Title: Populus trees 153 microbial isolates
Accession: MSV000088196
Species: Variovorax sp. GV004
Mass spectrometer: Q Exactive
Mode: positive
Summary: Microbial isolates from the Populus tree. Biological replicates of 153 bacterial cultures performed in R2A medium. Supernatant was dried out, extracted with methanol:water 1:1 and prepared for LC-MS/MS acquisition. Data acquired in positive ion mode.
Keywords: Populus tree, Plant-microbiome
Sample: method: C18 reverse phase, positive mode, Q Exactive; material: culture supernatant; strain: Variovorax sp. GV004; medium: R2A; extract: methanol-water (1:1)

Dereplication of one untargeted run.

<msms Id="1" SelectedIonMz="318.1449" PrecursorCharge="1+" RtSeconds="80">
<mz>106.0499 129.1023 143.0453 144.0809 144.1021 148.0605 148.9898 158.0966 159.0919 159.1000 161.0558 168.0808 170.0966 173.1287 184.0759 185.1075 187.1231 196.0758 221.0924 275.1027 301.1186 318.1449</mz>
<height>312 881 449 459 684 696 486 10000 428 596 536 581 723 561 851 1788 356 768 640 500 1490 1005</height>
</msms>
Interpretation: Likely formula C16H19N3O4 ([M+H]+, ion C16H20N3O4+). (p = 0.98).
Fragment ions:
- 318.1449 C16H20N3O4+ precursor
- 301.1186 C16H17N2O4+ (NH3 lost)
- 275.1027 C14H15N2O4+ (C2H5N lost)
- 221.0924 C11H13N2O3+ (C5H7NO lost)
- 196.0758 C13H10NO+
- 185.1075 C12H13N2+
- 184.0759 C12H10NO+
- 170.0966 C12H12N+
- 168.0808 C12H10N+
- 161.0558 C5H9N2O4+
- 159.0919 C10H11N2+
- 158.0966 C11H12N+
- 148.0605 C5H10NO4+
- 144.1021 C7H14NO2+
- 144.0809 C10H10N+
- 143.0453 C5H7N2O3+
Chance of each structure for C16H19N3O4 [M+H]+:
- CC1NC(C(=O)NC(CO)C(=O)O)Cc2c1[nH]c1ccccc21 (in silico) 0.14
- none of these 0.86

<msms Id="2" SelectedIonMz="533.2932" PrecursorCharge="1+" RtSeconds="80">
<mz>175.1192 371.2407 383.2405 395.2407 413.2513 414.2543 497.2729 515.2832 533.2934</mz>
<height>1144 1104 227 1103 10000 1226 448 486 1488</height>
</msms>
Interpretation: Not annotated.

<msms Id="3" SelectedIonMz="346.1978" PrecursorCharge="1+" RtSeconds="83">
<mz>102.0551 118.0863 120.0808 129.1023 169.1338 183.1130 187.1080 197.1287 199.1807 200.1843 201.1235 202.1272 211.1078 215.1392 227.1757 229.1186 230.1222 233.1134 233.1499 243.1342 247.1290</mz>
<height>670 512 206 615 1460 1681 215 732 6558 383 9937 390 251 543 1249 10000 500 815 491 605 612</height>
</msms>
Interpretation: Likely formula C15H27N3O6 ([M+H]+, ion C15H28N3O6+). (p = 0.99).
Fragment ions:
- 247.1290 C10H19N2O5+ (C5H9NO lost)
- 243.1342 C11H19N2O4+
- 233.1499 C10H21N2O4+
- 233.1134 C9H17N2O5+
- 229.1186 C10H17N2O4+
- 227.1757 C12H23N2O2+
- 215.1392 C10H19N2O3+
- 201.1235 C9H17N2O3+
- 199.1807 C11H23N2O+
- 197.1287 C10H17N2O2+
- 183.1130 C9H15N2O2+
- 169.1338 C9H17N2O+
- 118.0863 C5H12NO2+
- 102.0551 C4H8NO2+
Chance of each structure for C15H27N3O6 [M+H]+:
- Glu-Val-Val, CC(C)C(NC(=O)C(NC(=O)C(N)CCC(=O)O)C(C)C)C(=O)O 0.10
- Val-Glu-Val, CC(C)C(N)C(=O)NC(CCC(=O)O)C(=O)NC(C(=O)O)C(C)C 0.05
- none of these 0.85

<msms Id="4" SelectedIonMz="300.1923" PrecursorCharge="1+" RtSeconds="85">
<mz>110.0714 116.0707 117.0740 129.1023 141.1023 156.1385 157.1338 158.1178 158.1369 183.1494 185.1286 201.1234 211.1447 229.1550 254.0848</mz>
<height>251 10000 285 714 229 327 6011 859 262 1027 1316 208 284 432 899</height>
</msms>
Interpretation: Likely formula C14H25N3O4 ([M+H]+, ion C14H26N3O4+). Likely class: Carboxylic acids and derivatives. (p = 0.99).
Fragment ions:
- 229.1550 C11H21N2O3+ (C3H5NO lost)
- 185.1286 C9H17N2O2+
- 183.1494 C10H19N2O+
- 158.1178 C8H16NO2+
- 157.1338 C8H17N2O+
- 116.0707 C5H10NO2+

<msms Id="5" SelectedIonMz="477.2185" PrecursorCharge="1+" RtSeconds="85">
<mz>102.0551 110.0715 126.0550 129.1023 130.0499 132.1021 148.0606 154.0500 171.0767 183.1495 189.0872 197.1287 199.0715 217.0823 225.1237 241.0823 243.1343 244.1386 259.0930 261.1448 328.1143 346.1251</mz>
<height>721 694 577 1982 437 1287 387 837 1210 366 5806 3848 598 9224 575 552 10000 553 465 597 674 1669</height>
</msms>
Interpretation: Likely formula C19H32N4O10 ([M+H]+, ion C19H33N4O10+). (p = 0.96).
Fragment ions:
- 346.1251 C13H20N3O8+
- 328.1143 C13H18N3O7+
- 261.1448 C11H21N2O5+
- 259.0930 C10H15N2O6+
- 243.1343 C11H19N2O4+
- 241.0823 C10H13N2O5+
- 225.1237 C11H17N2O3+
- 217.0823 C8H13N2O5+
- 199.0715 C8H11N2O4+
- 197.1287 C10H17N2O2+
- 189.0872 C7H13N2O4+
- 171.0767 C7H11N2O3+
- 154.0500 C7H8NO3+
- 132.1021 C6H14NO2+
- 130.0499 C5H8NO3+
- 126.0550 C6H8NO2+
- 110.0715 C5H8N3+
- 102.0551 C4H8NO2+

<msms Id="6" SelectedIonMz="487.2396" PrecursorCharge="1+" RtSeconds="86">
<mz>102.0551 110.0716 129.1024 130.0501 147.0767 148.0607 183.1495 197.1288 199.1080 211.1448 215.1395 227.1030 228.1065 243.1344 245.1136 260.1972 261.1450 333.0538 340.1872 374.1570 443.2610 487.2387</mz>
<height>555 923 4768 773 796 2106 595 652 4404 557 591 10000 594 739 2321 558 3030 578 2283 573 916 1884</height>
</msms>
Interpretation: Likely formula C21H34N4O9 ([M+H]+, ion C21H35N4O9+). Likely class: Polypeptides. (p = 0.97).
Fragment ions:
- 487.2387 C21H35N4O9+ precursor
- 374.1570 C15H24N3O8+
- 340.1872 C16H26N3O5+
- 261.1450 C11H21N2O5+
- 260.1972 C12H26N3O3+
- 245.1136 C10H17N2O5+
- 243.1344 C11H19N2O4+
- 227.1030 C10H15N2O4+
- 215.1395 C10H19N2O3+
- 211.1448 C11H19N2O2+
- 199.1080 C9H15N2O3+
- 197.1288 C10H17N2O2+
- 183.1495 C10H19N2O+
- 148.0607 C5H10NO4+
- 147.0767 C5H11N2O3+
- 130.0501 C5H8NO3+
- 110.0716 C5H8N3+
- 102.0551 C4H8NO2+

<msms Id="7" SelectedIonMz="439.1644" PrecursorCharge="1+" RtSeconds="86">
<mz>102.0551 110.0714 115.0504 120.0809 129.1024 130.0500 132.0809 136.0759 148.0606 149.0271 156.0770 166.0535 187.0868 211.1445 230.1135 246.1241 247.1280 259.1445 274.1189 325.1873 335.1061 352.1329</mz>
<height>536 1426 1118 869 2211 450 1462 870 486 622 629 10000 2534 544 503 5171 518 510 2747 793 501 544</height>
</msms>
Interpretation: Likely formula C19H26N4O6S ([M+H]+, ion C19H27N4O6S+). (p = 0.91).
Fragment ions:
- 352.1329 C16H22N3O4S+ (C3H5NO2 lost)
- 335.1061 C16H19N2O4S+
- 325.1873 C15H25N4O4+
- 274.1189 C14H16N3O3+
- 259.1445 C15H19N2O2+
- 246.1241 C13H16N3O2+
- 230.1135 C9H16N3O4+
- 211.1445 C11H19N2O2+
- 187.0868 C11H11N2O+
- 166.0535 C5H12NO3S+
- 156.0770 C6H10N3O2+
- 149.0271 C5H9O3S+
- 148.0606 C5H10NO4+
- 136.0759 C8H10NO+
- 132.0809 C9H10N+
- 130.0500 C5H8NO3+
- 115.0504 C4H7N2O2+
- 110.0714 C5H8N3+
- 102.0551 C4H8NO2+
Chance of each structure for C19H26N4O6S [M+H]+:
- CS(=O)CCC(NC(=O)C(Cc1c[nH]c2ccccc12)NC(=O)C(N)CO)C(=O)O (in silico) 0.17
- none of these 0.83

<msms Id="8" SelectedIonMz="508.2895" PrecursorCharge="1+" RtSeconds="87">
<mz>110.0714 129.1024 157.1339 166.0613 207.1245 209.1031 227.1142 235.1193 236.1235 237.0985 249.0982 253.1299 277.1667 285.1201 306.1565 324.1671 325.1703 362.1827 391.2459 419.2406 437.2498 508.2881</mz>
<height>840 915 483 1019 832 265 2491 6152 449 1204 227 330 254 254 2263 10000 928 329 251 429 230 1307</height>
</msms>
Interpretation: Likely formula C23H37N7O6 ([M+H]+, ion C23H38N7O6+). Likely class: Polypeptides. (p = 1.00).
Fragment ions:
- 508.2881 C23H38N7O6+ precursor
- 419.2406 C20H31N6O4+ (C3H7NO2 lost)
- 324.1671 C14H22N5O4+
- 306.1565 C14H20N5O3+
- 237.0985 C10H13N4O3+
- 235.1193 C11H15N4O2+
- 227.1142 C9H15N4O3+
- 207.1245 C10H15N4O+
- 166.0613 C7H8N3O2+
- 157.1339 C8H17N2O+
- 110.0714 C5H8N3+
Chance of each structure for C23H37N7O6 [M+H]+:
- CC(C)CC(NC(=O)C(C)N)C(=O)N1CCCC1C(=O)NC(Cc1c[nH]cn1)C(=O)NC(C)C(=O)O 0.18
- CCC(C)C(NC(=O)C(C)N)C(=O)N1CCCC1C(=O)NC(Cc1cnc[nH]1)C(=O)NC(C)C(=O)O (in silico) 0.03
- none of these 0.79

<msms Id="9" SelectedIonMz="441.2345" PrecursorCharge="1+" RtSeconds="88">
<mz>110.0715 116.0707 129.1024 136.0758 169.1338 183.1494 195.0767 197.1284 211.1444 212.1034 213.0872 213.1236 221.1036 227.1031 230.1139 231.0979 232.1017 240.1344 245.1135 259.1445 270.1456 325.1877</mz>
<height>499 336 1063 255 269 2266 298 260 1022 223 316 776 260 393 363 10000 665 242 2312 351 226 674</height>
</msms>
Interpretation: Ion formula C20H33N4O7+; adduct and structure open. This ion alone may not settle the call. (p = 0.96).
Fragment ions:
- 325.1877 C15H25N4O4+
- 245.1135 C10H17N2O5+
- 231.0979 C9H15N2O5+
- 213.1236 C10H17N2O3+
- 211.1444 C11H19N2O2+
- 183.1494 C10H19N2O+
- 110.0715 C5H8N3+

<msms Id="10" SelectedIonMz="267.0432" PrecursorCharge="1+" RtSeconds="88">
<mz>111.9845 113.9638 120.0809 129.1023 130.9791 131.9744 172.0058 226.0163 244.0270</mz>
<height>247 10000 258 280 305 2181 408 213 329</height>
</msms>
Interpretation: Not annotated.

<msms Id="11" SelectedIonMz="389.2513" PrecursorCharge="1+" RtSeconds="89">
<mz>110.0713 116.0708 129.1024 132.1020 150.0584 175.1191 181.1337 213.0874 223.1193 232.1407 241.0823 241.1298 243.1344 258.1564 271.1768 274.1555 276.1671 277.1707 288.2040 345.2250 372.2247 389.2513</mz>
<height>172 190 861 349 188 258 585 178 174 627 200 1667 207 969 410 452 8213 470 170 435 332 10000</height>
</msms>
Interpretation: Likely formula C16H32N6O5 ([M+H]+, ion C16H33N6O5+). Likely class: Polypeptides. (p = 0.96).
Fragment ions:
- 389.2513 C16H33N6O5+ precursor
- 372.2247 C16H30N5O5+ (NH3 lost)
- 345.2250 C14H29N6O4+ (C2H4O lost)
- 276.1671 C10H22N5O4+
- 274.1555 C15H20N3O2+
- 271.1768 C12H23N4O3+
- 258.1564 C10H20N5O3+
- 241.1298 C10H17N4O3+
- 232.1407 C8H18N5O3+
- 181.1337 C10H17N2O+
- 132.1020 C6H14NO2+

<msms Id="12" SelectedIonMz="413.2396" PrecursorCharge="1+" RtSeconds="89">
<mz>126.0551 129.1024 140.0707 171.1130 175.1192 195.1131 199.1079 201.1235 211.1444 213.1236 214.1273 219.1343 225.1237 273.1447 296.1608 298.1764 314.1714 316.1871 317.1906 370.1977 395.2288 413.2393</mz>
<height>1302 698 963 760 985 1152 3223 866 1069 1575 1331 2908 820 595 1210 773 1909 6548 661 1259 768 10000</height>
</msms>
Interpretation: Likely formula C19H32N4O6 ([M+H]+, ion C19H33N4O6+). Likely class: Polypeptides. (p = 0.98).
Fragment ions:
- 413.2393 C19H33N4O6+ precursor
- 395.2288 C19H31N4O5+ (H2O lost)
- 370.1977 C17H28N3O6+ (C2H5N lost)
- 316.1871 C14H26N3O5+ (C5H7NO lost)
- 314.1714 C14H24N3O5+ (C5H9NO lost)
- 298.1764 C14H24N3O4+
- 296.1608 C14H22N3O4+
- 273.1447 C12H21N2O5+
- 225.1237 C11H17N2O3+
- 219.1343 C9H19N2O4+
- 213.1236 C10H17N2O3+
- 211.1444 C11H19N2O2+
- 201.1235 C9H17N2O3+
- 199.1079 C9H15N2O3+
- 195.1131 C10H15N2O2+
- 175.1192 C6H15N4O2+
- 171.1130 C8H15N2O2+
- 140.0707 C7H10NO2+
- 126.0551 C6H8NO2+
Chance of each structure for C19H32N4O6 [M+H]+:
- CC(C)C(NC(=O)C(NC(=O)C1CCCN1C(=O)C1CCCN1)C(C)O)C(=O)O (in silico) 0.20
- none of these 0.80

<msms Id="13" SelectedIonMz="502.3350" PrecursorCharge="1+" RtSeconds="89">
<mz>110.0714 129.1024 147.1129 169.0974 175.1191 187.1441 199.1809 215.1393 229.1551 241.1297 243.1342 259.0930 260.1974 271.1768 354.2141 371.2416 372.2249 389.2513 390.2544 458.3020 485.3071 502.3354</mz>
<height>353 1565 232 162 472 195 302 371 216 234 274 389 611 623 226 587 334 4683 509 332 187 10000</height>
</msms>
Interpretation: Likely formula C22H43N7O6 ([M+H]+, ion C22H44N7O6+). (p = 0.98).
Fragment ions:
- 502.3354 C22H44N7O6+ precursor
- 485.3071 C22H41N6O6+ (NH3 lost)
- 389.2513 C16H33N6O5+
- 372.2249 C16H30N5O5+
- 354.2141 C16H28N5O4+
- 271.1768 C12H23N4O3+
- 260.1974 C12H26N3O3+
- 243.1342 C11H19N2O4+
- 241.1297 C10H17N4O3+
- 229.1551 C11H21N2O3+
- 215.1393 C10H19N2O3+
- 199.1809 C11H23N2O+
- 187.1441 C9H19N2O2+
- 175.1191 C6H15N4O2+
- 147.1129 C6H15N2O2+
- 110.0714 C5H8N3+

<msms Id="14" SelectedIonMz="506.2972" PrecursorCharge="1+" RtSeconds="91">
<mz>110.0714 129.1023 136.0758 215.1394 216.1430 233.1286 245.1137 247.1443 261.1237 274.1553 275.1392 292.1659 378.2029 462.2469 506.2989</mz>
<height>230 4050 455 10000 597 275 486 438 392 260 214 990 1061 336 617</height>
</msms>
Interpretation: Likely formula C25H39N5O6 ([M+H]+, ion C25H40N5O6+). Likely class: Polypeptides. (p = 1.00).
Fragment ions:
- 506.2989 C25H40N5O6+ precursor
- 378.2029 C19H28N3O5+
- 292.1659 C15H22N3O3+
- 247.1443 C14H19N2O2+
- 245.1137 C10H17N2O5+
- 215.1394 C10H19N2O3+
- 136.0758 C8H10NO+
Chance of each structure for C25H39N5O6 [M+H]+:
- CC(C)C(NC(=O)C1CCCN1C(=O)C(Cc1ccc(O)cc1)NC(=O)C(N)CCCCN)C(=O)O (in silico) 0.21
- none of these 0.79

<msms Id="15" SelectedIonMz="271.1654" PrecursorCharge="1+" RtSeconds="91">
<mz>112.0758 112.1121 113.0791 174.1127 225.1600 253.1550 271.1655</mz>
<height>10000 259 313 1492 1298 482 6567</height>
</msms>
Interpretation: Likely formula C13H22N2O4 ([M+H]+, ion C13H23N2O4+). (p = 0.98).
Fragment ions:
- 271.1655 C13H23N2O4+ precursor
- 253.1550 C13H21N2O3+ (H2O lost)
- 225.1600 C12H21N2O2+ (CH2O2 lost)
- 174.1127 C8H16NO3+ (C5H7NO lost)
- 112.0758 C6H10NO+

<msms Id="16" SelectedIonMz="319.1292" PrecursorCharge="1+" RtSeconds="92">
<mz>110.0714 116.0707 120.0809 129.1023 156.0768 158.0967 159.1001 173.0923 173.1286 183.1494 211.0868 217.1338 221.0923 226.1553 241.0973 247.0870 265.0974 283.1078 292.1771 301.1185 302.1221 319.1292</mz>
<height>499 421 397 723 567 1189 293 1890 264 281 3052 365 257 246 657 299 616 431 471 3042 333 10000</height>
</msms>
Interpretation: Best ion formula, uncertain: C16H19N2O5+. (p = 0.65).
Fragment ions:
- 319.1292 C16H19N2O5+ precursor
- 301.1185 C16H17N2O4+ (H2O lost)
- 283.1078 C16H15N2O3+ (2 H2O lost)
- 265.0974 C16H13N2O2+ (3 H2O lost)
- 247.0870 C16H11N2O+ (H8O4 lost)
- 241.0973 C14H13N2O2+ (C2H6O3 lost)
- 221.0923 C11H13N2O3+ (C5H6O2 lost)
- 217.1338 C13H17N2O+
- 211.0868 C13H11N2O+
- 173.0923 C7H13N2O3+
- 158.0967 C11H12N+
- 116.0707 C5H10NO2+

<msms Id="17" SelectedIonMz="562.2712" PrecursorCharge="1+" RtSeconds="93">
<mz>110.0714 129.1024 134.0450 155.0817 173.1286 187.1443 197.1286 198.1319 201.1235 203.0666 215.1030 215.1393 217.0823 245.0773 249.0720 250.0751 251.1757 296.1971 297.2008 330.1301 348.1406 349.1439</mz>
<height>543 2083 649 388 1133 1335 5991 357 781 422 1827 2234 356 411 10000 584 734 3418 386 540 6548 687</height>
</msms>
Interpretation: Likely formula C23H39N5O11 ([M+H]+, ion C23H40N5O11+). (p = 0.97).
Fragment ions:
- 348.1406 C13H22N3O8+
- 330.1301 C13H20N3O7+
- 296.1971 C15H26N3O3+
- 251.1757 C14H23N2O2+
- 249.0720 C8H13N2O7+
- 245.0773 C9H13N2O6+
- 215.1393 C10H19N2O3+
- 215.1030 C9H15N2O4+
- 203.0666 C7H11N2O5+
- 201.1235 C9H17N2O3+
- 197.1286 C10H17N2O2+
- 187.1443 C9H19N2O2+
- 173.1286 C8H17N2O2+
- 134.0450 C4H8NO4+
- 110.0714 C5H8N3+

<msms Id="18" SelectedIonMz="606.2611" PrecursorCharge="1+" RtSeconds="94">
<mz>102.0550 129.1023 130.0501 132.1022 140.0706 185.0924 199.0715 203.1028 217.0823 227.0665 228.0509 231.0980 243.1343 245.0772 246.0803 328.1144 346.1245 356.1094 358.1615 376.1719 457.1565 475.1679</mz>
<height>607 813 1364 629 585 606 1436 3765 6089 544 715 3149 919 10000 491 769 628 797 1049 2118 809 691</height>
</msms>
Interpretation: Likely formula C24H39N5O13 ([M+H]+, ion C24H40N5O13+). (p = 0.96).
Fragment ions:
- 475.1679 C18H27N4O11+
- 457.1565 C18H25N4O10+
- 376.1719 C15H26N3O8+
- 358.1615 C15H24N3O7+
- 356.1094 C14H18N3O8+
- 346.1245 C13H20N3O8+
- 328.1144 C13H18N3O7+
- 245.0772 C9H13N2O6+
- 243.1343 C11H19N2O4+
- 231.0980 C9H15N2O5+
- 227.0665 C9H11N2O5+
- 217.0823 C8H13N2O5+
- 203.1028 C8H15N2O4+
- 199.0715 C8H11N2O4+
- 185.0924 C8H13N2O3+
- 140.0706 C7H10NO2+
- 132.1022 C6H14NO2+
- 130.0501 C5H8NO3+
- 102.0550 C4H8NO2+

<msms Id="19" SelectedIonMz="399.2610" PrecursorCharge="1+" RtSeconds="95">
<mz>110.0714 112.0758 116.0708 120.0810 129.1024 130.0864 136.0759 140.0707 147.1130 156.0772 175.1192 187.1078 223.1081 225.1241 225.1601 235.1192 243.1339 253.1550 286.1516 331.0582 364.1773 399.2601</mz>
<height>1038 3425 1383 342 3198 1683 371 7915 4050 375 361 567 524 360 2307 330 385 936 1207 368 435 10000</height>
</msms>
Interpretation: Likely formula C19H34N4O5 ([M+H]+, ion C19H35N4O5+). (p = 0.98).
Fragment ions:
- 399.2601 C19H35N4O5+ precursor
- 286.1516 C13H22N2O5+•
- 253.1550 C13H21N2O3+
- 243.1339 C11H19N2O4+
- 225.1601 C12H21N2O2+
- 225.1241 C11H17N2O3+
- 223.1081 C11H15N2O3+
- 187.1078 C8H15N2O3+
- 175.1192 C6H15N4O2+
- 156.0772 C6H10N3O2+
- 147.1130 C6H15N2O2+
- 140.0707 C7H10NO2+
- 136.0759 C8H10NO+
- 130.0864 C6H12NO2+
- 116.0708 C5H10NO2+
- 112.0758 C6H10NO+
- 110.0714 C5H8N3+

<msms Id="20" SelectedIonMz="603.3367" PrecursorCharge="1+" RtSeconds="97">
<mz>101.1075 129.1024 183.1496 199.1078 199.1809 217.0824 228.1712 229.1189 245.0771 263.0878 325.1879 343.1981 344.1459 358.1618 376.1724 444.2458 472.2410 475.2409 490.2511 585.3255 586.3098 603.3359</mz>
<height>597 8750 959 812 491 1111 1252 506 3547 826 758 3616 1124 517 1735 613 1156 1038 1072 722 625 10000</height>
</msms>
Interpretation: Likely formula C26H46N6O10 ([M+H]+, ion C26H47N6O10+). (p = 0.91).
Fragment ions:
- 603.3359 C26H47N6O10+ precursor
- 586.3098 C26H44N5O10+ (NH3 lost)
- 585.3255 C26H45N6O9+ (H2O lost)
- 490.2511 C20H36N5O9+
- 475.2409 C20H35N4O9+
- 472.2410 C20H34N5O8+
- 444.2458 C19H34N5O7+
- 376.1724 C15H26N3O8+
- 358.1618 C15H24N3O7+
- 344.1459 C14H22N3O7+
- 343.1981 C15H27N4O5+
- 325.1879 C15H25N4O4+
- 263.0878 C9H15N2O7+
- 245.0771 C9H13N2O6+
- 228.1712 C11H22N3O2+
- 217.0824 C8H13N2O5+
- 199.1809 C11H23N2O+
- 199.1078 C9H15N2O3+
- 183.1496 C10H19N2O+
- 101.1075 C5H13N2+

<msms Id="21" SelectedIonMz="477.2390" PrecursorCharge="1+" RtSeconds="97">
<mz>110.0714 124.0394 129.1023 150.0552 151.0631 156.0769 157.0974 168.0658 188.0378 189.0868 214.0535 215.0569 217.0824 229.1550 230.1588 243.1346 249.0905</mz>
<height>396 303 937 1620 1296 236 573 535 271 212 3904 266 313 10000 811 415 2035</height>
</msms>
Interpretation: Ion formula C20H37N4O7S+; adduct and structure open. (p = 0.95).
Fragment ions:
- 243.1346 C11H19N2O4+
- 229.1550 C11H21N2O3+
- 214.0535 C9H12NO3S+
- 168.0658 C8H10NO3+
- 157.0974 C7H13N2O2+
- 151.0631 C8H9NO2+•
- 150.0552 C8H8NO2+

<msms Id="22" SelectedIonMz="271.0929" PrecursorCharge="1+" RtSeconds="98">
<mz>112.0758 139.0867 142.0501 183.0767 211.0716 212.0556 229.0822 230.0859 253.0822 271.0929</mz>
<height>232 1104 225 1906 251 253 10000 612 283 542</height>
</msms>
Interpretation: Likely formula C11H14N2O6 ([M+H]+, ion C11H15N2O6+). (p = 0.89).
Fragment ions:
- 271.0929 C11H15N2O6+ precursor
- 229.0822 C9H13N2O5+ (C2H2O lost)
- 183.0767 C8H11N2O3+ (C3H4O3 lost)
- 139.0867 C7H11N2O+

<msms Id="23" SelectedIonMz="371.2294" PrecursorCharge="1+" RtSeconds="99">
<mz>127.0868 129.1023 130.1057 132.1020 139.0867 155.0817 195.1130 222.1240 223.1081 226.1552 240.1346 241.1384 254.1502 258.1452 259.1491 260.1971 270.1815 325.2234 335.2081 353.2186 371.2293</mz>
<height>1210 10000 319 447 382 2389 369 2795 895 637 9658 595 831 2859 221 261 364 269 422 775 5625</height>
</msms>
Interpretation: Ion formula C17H31N4O5+; adduct and structure open. (p = 1.00).
Fragment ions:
- 371.2293 C17H31N4O5+ precursor
- 353.2186 C17H29N4O4+ (H2O lost)
- 335.2081 C17H27N4O3+ (2 H2O lost)
- 258.1452 C11H20N3O4+
- 254.1502 C12H20N3O3+
- 240.1346 C11H18N3O3+
- 226.1552 C11H20N3O2+
- 223.1081 C11H15N2O3+
- 222.1240 C11H16N3O2+
- 155.0817 C7H11N2O2+
- 132.1020 C6H14NO2+
- 127.0868 C6H11N2O+

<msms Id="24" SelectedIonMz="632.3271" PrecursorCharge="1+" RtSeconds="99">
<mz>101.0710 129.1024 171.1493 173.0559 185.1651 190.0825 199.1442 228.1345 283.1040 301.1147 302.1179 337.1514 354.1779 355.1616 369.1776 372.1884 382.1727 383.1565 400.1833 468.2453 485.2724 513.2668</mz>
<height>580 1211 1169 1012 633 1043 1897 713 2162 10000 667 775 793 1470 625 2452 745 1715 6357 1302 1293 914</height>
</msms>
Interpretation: Likely formula C26H45N7O11 ([M+H]+, ion C26H46N7O11+). (p = 0.91).
Fragment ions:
- 513.2668 C22H37N6O8+
- 382.1727 C16H24N5O6+
- 372.1884 C15H26N5O6+
- 369.1776 C16H25N4O6+
- 354.1779 C15H24N5O5+
- 337.1514 C15H21N4O5+
- 301.1147 C11H17N4O6+
- 283.1040 C11H15N4O5+
- 228.1345 C10H18N3O3+
- 199.1442 C10H19N2O2+
- 190.0825 C6H12N3O4+
- 185.1651 C10H21N2O+
- 173.0559 C6H9N2O4+
- 171.1493 C9H19N2O+
- 101.0710 C4H9N2O+

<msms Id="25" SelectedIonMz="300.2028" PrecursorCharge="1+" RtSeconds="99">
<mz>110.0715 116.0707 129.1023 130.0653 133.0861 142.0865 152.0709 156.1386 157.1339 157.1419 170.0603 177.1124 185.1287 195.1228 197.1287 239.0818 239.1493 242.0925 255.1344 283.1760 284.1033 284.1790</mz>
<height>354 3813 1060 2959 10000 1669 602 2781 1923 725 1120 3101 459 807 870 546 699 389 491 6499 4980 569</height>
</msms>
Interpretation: Ion formula C12H30NO7+; adduct and structure open. (p = 0.97).
Fragment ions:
- 283.1760 C12H27O7+ (NH3 lost)
- 239.1493 C10H23O6+ (C2H7NO lost)
- 195.1228 C8H19O5+
- 156.1386 C9H18NO+
- 152.0709 C8H10NO2+
- 133.0861 C6H13O3+
